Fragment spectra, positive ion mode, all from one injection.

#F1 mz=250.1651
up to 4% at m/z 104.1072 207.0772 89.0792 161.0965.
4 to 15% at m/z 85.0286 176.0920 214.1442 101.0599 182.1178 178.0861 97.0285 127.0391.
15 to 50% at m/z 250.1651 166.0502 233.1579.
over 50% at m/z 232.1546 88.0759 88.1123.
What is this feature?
Ion C11H24NO5+, likely [M+H]+ of C11H23NO5; structure open. Eluted at 0.6 min.
Chance of each structure for C11H23NO5 [M+H]+: 3-[butyl(methyl)amino]-6-(hydroxymethyl)oxane-2,4,5-triol, CCCCN(C)C1C(O)OC(CO)C(O)C1O (0.15) | other (0.85)
Annotated peaks: m/z 85.0286 C4H5O2+ | m/z 88.0759 C4H10NO+ | m/z 88.1123 C5H14N+ | m/z 97.0285 C5H5O2+ | m/z 101.0599 C5H9O2+ | m/z 127.0391 C6H7O3+ | m/z 176.0920 C7H14NO4+ (loss of C4H10O) | m/z 182.1178 C10H16NO2+ (loss of CH8O3) | m/z 214.1442 C11H20NO3+ (loss of 2 H2O) | m/z 232.1546 C11H22NO4+ (loss of H2O) | m/z 250.1651 C11H24NO5+ (precursor)

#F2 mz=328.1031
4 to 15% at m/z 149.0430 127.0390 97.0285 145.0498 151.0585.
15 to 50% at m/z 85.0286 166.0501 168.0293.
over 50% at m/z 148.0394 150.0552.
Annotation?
Ion C14H18NO8+, likely [M+H]+ of C14H17NO8; structure open. Eluted at 0.7 min.
Annotated peaks: m/z 85.0286 C4H5O2+ | m/z 97.0285 C5H5O2+ | m/z 127.0390 C6H7O3+ | m/z 145.0498 C6H9O4+ | m/z 148.0394 C8H6NO2+ | m/z 150.0552 C8H8NO2+ | m/z 166.0501 C8H8NO3+ | m/z 168.0293 C7H6NO4+

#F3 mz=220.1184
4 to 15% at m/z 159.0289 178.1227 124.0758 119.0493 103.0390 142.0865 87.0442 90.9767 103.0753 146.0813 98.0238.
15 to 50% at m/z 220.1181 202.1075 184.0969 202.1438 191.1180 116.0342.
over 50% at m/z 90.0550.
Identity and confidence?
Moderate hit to pantothenic acid, C(CC(=O)O)NC(=O)C(O)C(C)(C)CO; C9H17NO5 as [M+H]+. The formula is firmer than the structure. Compound class: Organooxygen compounds. Eluted at 0.7 min.
Annotated peaks: m/z 90.0550 C3H8NO2+ | m/z 98.0238 C4H4NO2+ | m/z 103.0753 C5H11O2+ | m/z 116.0342 C4H6NO3+ | m/z 124.0758 C7H10NO+ (loss of C2H8O4) | m/z 142.0865 C7H12NO2+ (loss of C2H6O3) | m/z 184.0969 C9H14NO3+ (loss of 2 H2O) | m/z 202.1075 C9H16NO4+ (loss of H2O) | m/z 220.1181 C9H18NO5+ (precursor)

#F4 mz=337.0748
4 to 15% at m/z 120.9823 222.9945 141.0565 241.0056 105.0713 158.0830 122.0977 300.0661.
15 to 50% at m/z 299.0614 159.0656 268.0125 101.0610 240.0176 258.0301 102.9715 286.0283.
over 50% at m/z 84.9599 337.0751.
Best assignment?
Unknown. Eluted at 0.7 min.

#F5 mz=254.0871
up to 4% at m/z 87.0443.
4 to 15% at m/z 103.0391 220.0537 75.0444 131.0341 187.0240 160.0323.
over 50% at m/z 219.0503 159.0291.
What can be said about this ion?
Ion C8H16NO8+, likely [M+NH4]+ of C8H12O8; structure open. Eluted at 0.7 min.
Chance of each structure for C8H12O8 [M+NH4]+: COC(=O)C(O)C(O)(C(=O)OC)C(=O)OC (in silico) (0.13) | COC(=O)C(O)C(O)(CC(=O)O)C(=O)OC (0.09) | other (0.78)
Annotated peaks: m/z 75.0444 C3H7O2+ | m/z 103.0391 C4H7O3+ | m/z 131.0341 C5H7O4+ | m/z 159.0291 C6H7O5+ (loss of C2H9NO3) | m/z 187.0240 C7H7O6+ (loss of CH9NO2) | m/z 219.0503 C8H11O7+ (loss of H2O + NH3)

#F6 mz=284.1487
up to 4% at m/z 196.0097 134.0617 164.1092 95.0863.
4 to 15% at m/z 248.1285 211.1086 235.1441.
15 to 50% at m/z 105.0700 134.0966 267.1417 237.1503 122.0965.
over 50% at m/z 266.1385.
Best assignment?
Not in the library, but it fragments like a known compound (OCC(O)C(O)C(O)C(CO)NCCc1ccccc1) offset by -2.0157 = -H2. 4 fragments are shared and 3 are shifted. Formula C14H21NO5, [M+H]+. Treat the relationship as a lead only. Eluted at 0.9 min.
Annotated peaks: m/z 105.0700 C8H9+ | m/z 122.0965 C8H12N+ | m/z 134.0966 C9H12N+ | m/z 248.1285 C14H18NO3+ (loss of 2 H2O) | m/z 266.1385 C14H20NO4+ (loss of H2O)

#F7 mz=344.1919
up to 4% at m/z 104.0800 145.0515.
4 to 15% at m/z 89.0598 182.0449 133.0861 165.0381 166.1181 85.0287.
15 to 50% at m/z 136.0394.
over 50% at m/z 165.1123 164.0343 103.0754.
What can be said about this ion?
The ion is C13H30NO9+. Eluted at 0.9 min.
Annotated peaks: m/z 85.0287 C4H5O2+ | m/z 89.0598 C4H9O2+ | m/z 103.0754 C5H11O2+ | m/z 133.0861 C6H13O3+ | m/z 164.0343 C8H6NO3+ | m/z 165.1123 C7H17O4+ | m/z 182.0449 C8H8NO4+

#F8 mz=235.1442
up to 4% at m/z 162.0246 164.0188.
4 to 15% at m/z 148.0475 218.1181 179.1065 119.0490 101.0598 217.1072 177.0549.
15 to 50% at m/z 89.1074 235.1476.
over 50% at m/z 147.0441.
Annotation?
C13H18N2O2, [M+H]+: Coumaroyl putrescin or an isomer (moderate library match). O=C(C=Cc1ccc(O)cc1)NCCCCN. Class: Phenylpropanoids and polyketides > Cinnamic acids and derivatives. Eluted at 1.0 min.
Annotated peaks: m/z 89.1074 C4H13N2+ | m/z 119.0490 C8H7O+ | m/z 147.0441 C9H7O2+ (loss of C4H12N2) | m/z 218.1181 C13H16NO2+ (loss of NH3)

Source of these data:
Sample origin: Zea mays with Bacillus subtilis
MS platform: Q-Exactive
Preparation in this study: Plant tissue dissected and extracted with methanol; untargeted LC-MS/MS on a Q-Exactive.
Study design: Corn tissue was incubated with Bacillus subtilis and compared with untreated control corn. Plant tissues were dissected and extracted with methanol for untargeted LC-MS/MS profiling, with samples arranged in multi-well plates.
Extract: methanol
Treatment: Bacillus subtilis inoculation
Material: corn plant tissue
Study: Corn-Bacillus Interaction V
Repository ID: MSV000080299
